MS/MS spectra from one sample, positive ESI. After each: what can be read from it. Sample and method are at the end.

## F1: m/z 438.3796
peakList = [(85.101, 106, "C6H13+"), (89.060, 1000), (95.086, 57, "C7H11+"), (107.086, 56, "C8H11+"), (133.086, 656), (151.097, 53, "C6H15O4+"), (177.112, 97), (215.143, 55), (239.149, 525, "C10H23O6+"), (421.353, 115, "C23H49O6+ (NH3 lost)")]
-> Ion C23H52NO6+, likely [M+NH4]+ of C23H48O6; structure open. It comes off at 11.1 min.
Possible structures for C23H48O6 [M+NH4]+ (probability): 2-[2-[2-[2-(2-tridecoxyethoxy)ethoxy]ethoxy]ethoxy]ethanol, CCCCCCCCCCCCCOCCOCCOCCOCCOCCO 0.30; something else 0.70

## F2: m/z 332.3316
peakList = [(91.054, 371, "C7H7+"), (119.086, 49, "C9H11+"), (135.117, 5), (212.237, 6), (240.269, 221, "C16H34N+ (C7H8 lost)"), (332.331, 1000, "C23H42N+ precursor")]
-> Ion formula C23H42N+; adduct and structure open. Class: Benzene and substituted derivatives. It comes off at 10.6 min.

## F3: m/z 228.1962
peakList = [(81.070, 393, "C6H9+"), (83.086, 375, "C6H11+"), (95.086, 1000, "C7H11+"), (97.101, 268, "C7H13+"), (109.101, 649, "C8H13+"), (119.086, 194, "C9H11+"), (133.101, 224, "C10H13+ (C3H13NO2 lost)"), (175.148, 724, "C13H19+ (2 H2O + NH3 lost)"), (193.159, 314, "C13H21O+ (H2O + NH3 lost)"), (228.196, 139, "C13H26NO2+ precursor")]
-> Ion formula C13H26NO2+; adduct and structure open. Class: Fatty Acyls. It comes off at 11.3 min.

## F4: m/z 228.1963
peakList = [(81.070, 435, "C6H9+"), (83.086, 373, "C6H11+"), (95.086, 1000, "C7H11+"), (97.101, 283, "C7H13+"), (109.101, 708, "C8H13+"), (119.086, 180, "C9H11+"), (133.101, 233, "C10H13+ (C3H13NO2 lost)"), (151.148, 128, "C11H19+ (C2H7NO2 lost)"), (175.148, 712, "C13H19+ (2 H2O + NH3 lost)"), (193.159, 296, "C13H21O+ (H2O + NH3 lost)")]
-> Ion formula C13H26NO2+; adduct and structure open. It comes off at 11.1 min.

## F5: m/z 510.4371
peakList = [(83.086, 63, "C6H11+"), (85.101, 180, "C6H13+"), (89.060, 1000), (95.086, 53, "C7H11+"), (97.101, 64, "C7H13+"), (133.086, 542), (172.133, 46, "C9H18NO2+"), (177.113, 141), (283.176, 173, "C12H27O7+"), (493.411, 196, "C27H57O7+ (NH3 lost)")]
-> Ion C27H60NO7+, likely [M+NH4]+ of C27H56O7; structure open. Class: Organooxygen compounds. It comes off at 11.6 min.
Possible structures for C27H56O7 [M+NH4]+ (probability): CCCCCCCCCCCCCCCOCCOCCOCCOCCOCCOCCO 0.50; something else 0.50

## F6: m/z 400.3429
peakList = [(81.070, 331, "C6H9+"), (95.086, 599, "C7H11+"), (109.101, 531, "C8H13+"), (135.117, 282, "C10H15+"), (139.076, 401, "C8H11O2+"), (175.148, 630, "C13H19+"), (193.159, 429, "C13H21O+"), (211.169, 323, "C13H23O2+"), (240.196, 1000, "C14H26NO2+"), (359.240, 292)]
-> Ion formula probably C23H46NO4+. It comes off at 11.2 min.

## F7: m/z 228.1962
peakList = [(81.070, 414, "C6H9+"), (83.086, 371, "C6H11+"), (93.070, 128, "C7H9+"), (95.086, 1000, "C7H11+"), (97.101, 277, "C7H13+"), (109.101, 659, "C8H13+"), (119.086, 175, "C9H11+"), (133.101, 227, "C10H13+ (C3H13NO2 lost)"), (175.148, 632, "C13H19+ (2 H2O + NH3 lost)"), (193.159, 238, "C13H21O+ (H2O + NH3 lost)")]
-> Ion formula C13H26NO2+; adduct and structure open. It comes off at 10.3 min.

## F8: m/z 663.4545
peakList = [(147.117, 13), (210.185, 23), (251.047, 18), (327.078, 250), (383.141, 405, "C22H24O4P+"), (439.203, 612, "C26H32O4P+"), (495.266, 1000, "C30H40O4P+"), (551.329, 564, "C34H48O4P+"), (607.392, 342, "C38H56O4P+ (C4H8 lost)"), (663.451, 69, "C42H64O4P+ precursor")]
-> Neutral formula C42H63O4P ([M+H]+); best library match Tris(2,4-di-tert-butylphenyl)phosphate, SMILES CC(C)(C)c1ccc(OP(=O)(Oc2ccc(C(C)(C)C)cc2C(C)(C)C)Oc2ccc(C(C)(C)C)cc2C(C)(C)C)c(C(C)(C)C)c1. Isomers are not excluded. It comes off at 11.3 min.

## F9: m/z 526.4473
peakList = [(81.070, 172, "C6H9+"), (83.086, 157, "C6H11+"), (95.086, 352, "C7H11+"), (97.101, 165, "C7H13+"), (109.101, 242, "C8H13+"), (133.101, 127, "C10H13+"), (175.148, 514, "C13H19+"), (193.159, 352, "C13H21O+"), (211.169, 192, "C13H23O2+"), (228.196, 1000, "C13H26NO2+")]
-> The ion is best explained as C31H60NO5+. It comes off at 11.8 min.

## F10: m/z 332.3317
peakList = [(91.054, 460, "C7H7+"), (119.085, 37, "C9H11+"), (167.085, 6), (240.268, 278, "C16H34N+ (C7H8 lost)"), (332.331, 1000, "C23H42N+ precursor")]
-> [M]+ of C23H42N: Benzyl-dimethyl-tetradecylammonium, CCCCCCCCCCCCCC[N+](C)(C)Cc1ccccc1, or an isomer much like it. Class: Benzene and substituted derivatives. It comes off at 10.5 min.
Possible structures for C23H42N [M]+ (probability): Benzyl-dimethyl-tetradecylammonium, CCCCCCCCCCCCCC[N+](C)(C)Cc1ccccc1 0.49; something else 0.51

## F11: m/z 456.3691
peakList = [(81.070, 315, "C6H9+"), (83.086, 219, "C6H11+"), (95.085, 482, "C7H11+"), (109.101, 468, "C8H13+"), (133.101, 204, "C10H13+"), (175.149, 248, "C13H19+"), (193.159, 306, "C13H21O+"), (229.180, 1000, "C13H25O3+"), (233.190, 432, "C16H25O+"), (240.196, 455, "C14H26NO2+")]
-> Ion formula probably C26H50NO5+. It comes off at 11.2 min.

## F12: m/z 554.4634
peakList = [(83.086, 60, "C6H11+"), (85.101, 197, "C6H13+"), (89.060, 1000), (95.086, 68, "C7H11+"), (97.101, 65, "C7H13+"), (107.086, 72, "C8H11+"), (133.086, 571), (177.112, 180), (327.201, 120, "C14H31O8+"), (537.437, 117, "C29H61O8+ (NH3 lost)")]
-> Ion C29H64NO8+, likely [M+NH4]+ of C29H60O8; structure open. Class: Organooxygen compounds. It comes off at 11.6 min.
Possible structures for C29H60O8 [M+NH4]+ (probability): CCCCCCCCCCCCCCCOCCOCCOCCOCCOCCOCCOCCO 0.48; something else 0.52

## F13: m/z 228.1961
peakList = [(81.070, 378, "C6H9+"), (83.086, 381, "C6H11+"), (95.086, 1000, "C7H11+"), (97.101, 291, "C7H13+"), (109.101, 669, "C8H13+"), (119.086, 199, "C9H11+"), (133.101, 225, "C10H13+ (C3H13NO2 lost)"), (175.148, 748, "C13H19+ (2 H2O + NH3 lost)"), (193.159, 294, "C13H21O+ (H2O + NH3 lost)"), (228.196, 138, "C13H26NO2+ precursor")]
-> Ion formula C13H26NO2+; adduct and structure open. Class: Fatty Acyls. It comes off at 11.4 min.

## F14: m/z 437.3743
peakList = [(81.070, 31), (95.086, 44, "C7H11+"), (196.170, 196, "C12H22NO+"), (210.185, 1000, "C13H24NO+"), (213.196, 49, "C12H25N2O+"), (227.212, 208, "C13H27N2O+"), (371.295, 28), (388.321, 100, "C25H42NO2+ (CH7NO lost)"), (405.348, 259, "C25H45N2O2+ (CH4O lost)"), (420.347, 39)]
-> Ion formula C26H49N2O3+; adduct and structure open. It comes off at 10.4 min.

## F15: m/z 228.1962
peakList = [(81.070, 393, "C6H9+"), (83.086, 364, "C6H11+"), (95.086, 1000, "C7H11+"), (97.101, 278, "C7H13+"), (109.101, 663, "C8H13+"), (119.086, 198, "C9H11+"), (133.101, 218, "C10H13+ (C3H13NO2 lost)"), (175.148, 725, "C13H19+ (2 H2O + NH3 lost)"), (193.159, 285, "C13H21O+ (H2O + NH3 lost)"), (228.196, 133, "C13H26NO2+ precursor")]
-> Ion formula C13H26NO2+; adduct and structure open. It comes off at 11.7 min.

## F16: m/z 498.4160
peakList = [(81.070, 158, "C6H9+"), (83.086, 173, "C6H11+"), (95.086, 357, "C7H11+"), (97.101, 127, "C7H13+"), (109.101, 288, "C8H13+"), (133.101, 150, "C10H13+"), (175.148, 481, "C13H19+"), (193.159, 330, "C13H21O+"), (211.169, 172, "C13H23O2+"), (228.196, 1000, "C13H26NO2+")]
-> Formula only (level 4): ion C29H56NO5+; adduct uncertain. It comes off at 11.4 min.

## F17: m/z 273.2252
peakList = [(77.006, 134, "C2H5OS+"), (83.086, 120, "C6H11+"), (85.101, 55, "C6H13+"), (87.026, 28, "C4H7S+"), (91.021, 47, "C3H7OS+"), (95.086, 32, "C7H11+"), (97.101, 108, "C7H13+"), (105.037, 29, "C4H9OS+"), (111.117, 52, "C8H15+"), (273.225, 1000, "C16H33OS+ precursor")]
-> Ion C16H33OS+, likely [M+H]+ of C16H32OS; structure open. It comes off at 10.8 min.

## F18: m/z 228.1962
peakList = [(81.070, 432, "C6H9+"), (83.086, 391, "C6H11+"), (95.086, 1000, "C7H11+"), (97.101, 274, "C7H13+"), (109.101, 622, "C8H13+"), (119.086, 183, "C9H11+"), (133.101, 221, "C10H13+ (C3H13NO2 lost)"), (175.148, 765, "C13H19+ (2 H2O + NH3 lost)"), (193.159, 283, "C13H21O+ (H2O + NH3 lost)"), (228.196, 138, "C13H26NO2+ precursor")]
-> Ion formula C13H26NO2+; adduct and structure open. Class: Fatty Acyls. It comes off at 11.6 min.

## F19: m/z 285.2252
peakList = [(77.006, 54, "C2H5OS+"), (81.070, 92, "C6H9+"), (83.086, 104, "C6H11+"), (95.086, 134, "C7H11+"), (97.101, 86, "C7H13+"), (109.101, 122, "C8H13+"), (111.117, 52, "C8H15+"), (123.117, 81, "C9H15+"), (137.133, 43, "C10H17+"), (285.225, 1000, "C17H33OS+ precursor")]
-> Ion C17H33OS+, likely [M+H]+ of C17H32OS; structure open. It comes off at 10.8 min.

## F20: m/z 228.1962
peakList = [(81.070, 430, "C6H9+"), (83.086, 398, "C6H11+"), (95.086, 1000, "C7H11+"), (97.101, 316, "C7H13+"), (109.101, 732, "C8H13+"), (119.086, 193, "C9H11+"), (133.101, 233, "C10H13+ (C3H13NO2 lost)"), (175.148, 717, "C13H19+ (2 H2O + NH3 lost)"), (193.159, 333, "C13H21O+ (H2O + NH3 lost)"), (228.196, 130, "C13H26NO2+ precursor")]
-> Ion formula C13H26NO2+; adduct and structure open. Class: Fatty Acyls. It comes off at 11.8 min.

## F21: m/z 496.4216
peakList = [(85.101, 456, "C6H13+"), (89.060, 326), (113.133, 221, "C8H17+"), (115.075, 213, "C6H11O2+"), (117.091, 1000, "C6H13O2+"), (147.102, 181, "C7H15O3+"), (171.175, 551, "C11H23O+"), (175.133, 180, "C9H19O3+"), (229.217, 975, "C14H29O2+"), (479.395, 210, "C26H55O7+ (NH3 lost)")]
-> Ion C26H58NO7+, likely [M+NH4]+ of C26H54O7; structure open. Class: Organooxygen compounds. It comes off at 11.2 min.
Possible structures for C26H54O7 [M+NH4]+ (probability): CCCCCCCCOCC(C)OCC(C)OCC(C)OCC(C)OCC(C)OCC(C)O (in silico) 0.14; CCCCCCCCOC(C)COC(C)COC(C)COC(C)COC(C)COC(C)CO 0.07; something else 0.79

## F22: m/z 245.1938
peakList = [(77.006, 74, "C2H5OS+"), (81.070, 37, "C6H9+"), (83.086, 136, "C6H11+"), (87.026, 46, "C4H7S+"), (91.021, 71, "C3H7OS+"), (95.086, 40, "C7H11+"), (97.101, 101, "C7H13+"), (111.117, 41, "C8H15+"), (161.100, 36, "C8H17OS+ (C6H12 lost)"), (245.194, 1000, "C14H29OS+ precursor")]
-> Ion C14H29OS+, likely [M+H]+ of C14H28OS; structure open. It comes off at 10.3 min.

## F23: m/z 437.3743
peakList = [(81.070, 19), (83.086, 14), (95.086, 38), (109.101, 22), (175.148, 17), (210.185, 1000, "C13H24NO+"), (227.212, 221, "C13H27N2O+"), (228.196, 14), (419.363, 20), (420.347, 38)]
-> Ion formula C26H49N2O3+; adduct and structure open. It comes off at 10.6 min.

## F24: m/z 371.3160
peakList = [(83.049, 73, "C5H7O+"), (101.060, 602, "C5H9O2+"), (111.044, 691, "C6H7O2+"), (129.055, 1000, "C6H9O3+"), (147.065, 900, "C6H11O4+"), (259.191, 16, "C14H27O4+ from *OC(=O)CCCCC(=O)OCC(CC)CCCC")]
-> Neutral formula C22H42O4 ([M+H]+); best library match Di(2-ethylhexyl) adipate, SMILES CCCCC(CC)COC(=O)CCCCC(=O)OCC(CC)CCCC. Compound class: Lipids and lipid-like molecules > Fatty Acyls. It comes off at 12.0 min.

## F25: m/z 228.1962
peakList = [(81.070, 423, "C6H9+"), (83.086, 389, "C6H11+"), (95.086, 1000, "C7H11+"), (97.101, 274, "C7H13+"), (109.101, 651, "C8H13+"), (119.086, 179, "C9H11+"), (133.101, 234, "C10H13+ (C3H13NO2 lost)"), (147.117, 124, "C11H15+ (C2H11NO2 lost)"), (175.148, 704, "C13H19+ (2 H2O + NH3 lost)"), (193.159, 280, "C13H21O+ (H2O + NH3 lost)")]
-> Ion formula C13H26NO2+; adduct and structure open. Class: Fatty Acyls. It comes off at 10.6 min.

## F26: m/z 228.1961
peakList = [(81.070, 410, "C6H9+"), (83.086, 361, "C6H11+"), (93.070, 136, "C7H9+"), (95.086, 1000, "C7H11+"), (97.101, 267, "C7H13+"), (109.101, 601, "C8H13+"), (119.086, 181, "C9H11+"), (133.101, 211, "C10H13+ (C3H13NO2 lost)"), (175.148, 647, "C13H19+ (2 H2O + NH3 lost)"), (193.159, 243, "C13H21O+ (H2O + NH3 lost)")]
-> Ion formula C13H26NO2+; adduct and structure open. Class: Fatty Acyls. It comes off at 10.6 min.

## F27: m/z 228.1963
peakList = [(81.070, 413, "C6H9+"), (83.086, 351, "C6H11+"), (95.086, 1000, "C7H11+"), (97.101, 272, "C7H13+"), (109.101, 652, "C8H13+"), (119.086, 185, "C9H11+"), (133.101, 248, "C10H13+ (C3H13NO2 lost)"), (175.148, 763, "C13H19+ (2 H2O + NH3 lost)"), (193.159, 319, "C13H21O+ (H2O + NH3 lost)"), (228.196, 157, "C13H26NO2+ precursor")]
-> Ion formula C13H26NO2+; adduct and structure open. Class: Fatty Acyls. It comes off at 11.5 min.

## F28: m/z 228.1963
peakList = [(81.070, 427, "C6H9+"), (83.086, 389, "C6H11+"), (95.086, 1000, "C7H11+"), (97.101, 290, "C7H13+"), (109.101, 635, "C8H13+"), (119.086, 172, "C9H11+"), (133.101, 235, "C10H13+ (C3H13NO2 lost)"), (175.148, 711, "C13H19+ (2 H2O + NH3 lost)"), (193.159, 295, "C13H21O+ (H2O + NH3 lost)"), (228.196, 150, "C13H26NO2+ precursor")]
-> Ion formula C13H26NO2+; adduct and structure open. Class: Fatty Acyls. It comes off at 11.2 min.

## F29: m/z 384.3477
peakList = [(81.070, 204, "C6H9+"), (83.086, 316, "C6H11+"), (95.086, 500, "C7H11+"), (97.101, 220, "C7H13+"), (109.101, 374, "C8H13+"), (133.101, 143, "C10H13+"), (175.148, 726, "C13H19+"), (193.159, 482, "C13H21O+"), (211.169, 216, "C13H23O2+"), (228.196, 1000, "C13H26NO2+")]
-> Ion formula C23H46NO3+; adduct and structure open. It comes off at 11.4 min.

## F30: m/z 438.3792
peakList = [(85.101, 281, "C6H13+"), (89.060, 1000), (99.117, 35), (133.086, 698), (151.097, 57, "C6H15O4+"), (177.112, 149), (195.123, 46, "C8H19O5+"), (239.149, 425, "C10H23O6+"), (407.337, 112, "C22H47O6+ (CH5N lost)"), (421.353, 293, "C23H49O6+ (NH3 lost)")]
-> Ion C23H52NO6+, likely [M+NH4]+ of C23H48O6; structure open. Class: Organooxygen compounds. It comes off at 10.9 min.
Possible structures for C23H48O6 [M+NH4]+ (probability): 2-[2-[2-[2-(2-tridecoxyethoxy)ethoxy]ethoxy]ethoxy]ethanol, CCCCCCCCCCCCCOCCOCCOCCOCCOCCO 0.30; something else 0.70

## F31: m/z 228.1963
peakList = [(81.070, 385, "C6H9+"), (83.086, 341, "C6H11+"), (93.070, 122, "C7H9+"), (95.086, 1000, "C7H11+"), (97.101, 258, "C7H13+"), (109.101, 628, "C8H13+"), (119.086, 165, "C9H11+"), (133.101, 204, "C10H13+ (C3H13NO2 lost)"), (175.148, 620, "C13H19+ (2 H2O + NH3 lost)"), (193.159, 263, "C13H21O+ (H2O + NH3 lost)")]
-> Ion formula C13H26NO2+; adduct and structure open. Class: Fatty Acyls. It comes off at 11.0 min.

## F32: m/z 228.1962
peakList = [(81.070, 411, "C6H9+"), (83.086, 379, "C6H11+"), (93.070, 126, "C7H9+"), (95.086, 1000, "C7H11+"), (97.101, 256, "C7H13+"), (109.101, 647, "C8H13+"), (119.086, 183, "C9H11+"), (133.101, 223, "C10H13+ (C3H13NO2 lost)"), (175.148, 671, "C13H19+ (2 H2O + NH3 lost)"), (193.159, 268, "C13H21O+ (H2O + NH3 lost)")]
-> Ion formula C13H26NO2+; adduct and structure open. Class: Fatty Acyls. It comes off at 10.4 min.

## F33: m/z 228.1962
peakList = [(81.070, 437, "C6H9+"), (83.086, 378, "C6H11+"), (95.086, 1000, "C7H11+"), (97.101, 290, "C7H13+"), (109.101, 666, "C8H13+"), (119.086, 204, "C9H11+"), (133.101, 218, "C10H13+ (C3H13NO2 lost)"), (175.148, 698, "C13H19+ (2 H2O + NH3 lost)"), (193.159, 292, "C13H21O+ (H2O + NH3 lost)"), (228.196, 134, "C13H26NO2+ precursor")]
-> Ion formula C13H26NO2+; adduct and structure open. Class: Fatty Acyls. It comes off at 10.8 min.

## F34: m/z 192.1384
peakList = [(91.054, 30), (100.076, 61, "C5H10NO+ (C7H8 lost)"), (109.065, 25), (119.049, 1000, "C8H7O+ (C4H11N lost)"), (192.138, 722, "C12H18NO+ precursor")]
-> Ion formula C12H18NO+; adduct and structure open. Class: Benzene and substituted derivatives. It comes off at 10.3 min.

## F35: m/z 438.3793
peakList = [(85.101, 412, "C6H13+"), (89.060, 1000), (133.086, 760), (149.023, 139), (151.097, 69, "C6H15O4+"), (177.112, 164), (210.185, 110, "C13H24NO+"), (211.189, 88), (239.149, 590, "C10H23O6+"), (421.353, 543, "C23H49O6+ (NH3 lost)")]
-> Ion C23H52NO6+, likely [M+NH4]+ of C23H48O6; structure open. Class: Organooxygen compounds. It comes off at 10.8 min.
Possible structures for C23H48O6 [M+NH4]+ (probability): 2-[2-[2-[2-(2-tridecoxyethoxy)ethoxy]ethoxy]ethoxy]ethanol, CCCCCCCCCCCCCOCCOCCOCCOCCOCCO 0.30; something else 0.70

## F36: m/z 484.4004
peakList = [(81.070, 286, "C6H9+"), (85.065, 179, "C5H9O+"), (95.086, 441, "C7H11+"), (109.101, 276, "C8H13+"), (147.117, 231, "C11H15+"), (175.148, 498, "C13H19+"), (193.159, 341, "C13H21O+"), (200.165, 435, "C11H22NO2+"), (211.169, 175, "C13H23O2+"), (228.196, 1000, "C13H26NO2+")]
-> Ion formula probably C28H54NO5+. It comes off at 11.4 min.

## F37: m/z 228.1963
peakList = [(81.070, 381, "C6H9+"), (83.086, 409, "C6H11+"), (95.086, 1000, "C7H11+"), (97.101, 254, "C7H13+"), (109.101, 629, "C8H13+"), (119.086, 192, "C9H11+"), (133.101, 256, "C10H13+ (C3H13NO2 lost)"), (147.117, 143, "C11H15+ (C2H11NO2 lost)"), (175.148, 649, "C13H19+ (2 H2O + NH3 lost)"), (193.159, 280, "C13H21O+ (H2O + NH3 lost)")]
-> Ion formula C13H26NO2+; adduct and structure open. Class: Fatty Acyls. It comes off at 11.9 min.

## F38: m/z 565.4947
peakList = [(95.085, 30), (111.117, 24), (210.185, 1000, "C13H24NO+"), (212.202, 27), (227.212, 232, "C13H27N2O+"), (419.363, 53, "C26H47N2O2+"), (420.347, 42, "C26H46NO3+"), (437.374, 199, "C26H49N2O3+"), (493.437, 25), (565.493, 24, "C34H65N2O4+ precursor")]
-> Ion formula C34H65N2O4+; adduct and structure open. It comes off at 11.8 min.

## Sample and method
Source given for the study: environmental samples
Acquired on: Q Exactive
Study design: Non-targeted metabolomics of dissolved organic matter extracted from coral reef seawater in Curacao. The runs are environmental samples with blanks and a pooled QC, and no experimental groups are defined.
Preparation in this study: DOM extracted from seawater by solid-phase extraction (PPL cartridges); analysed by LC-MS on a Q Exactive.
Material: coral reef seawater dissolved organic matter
Method: Q Exactive LC-MS
Extract: solid-phase extraction (PPL)
Setting: coral reef
Study: DOM - Curacao Coral Reef
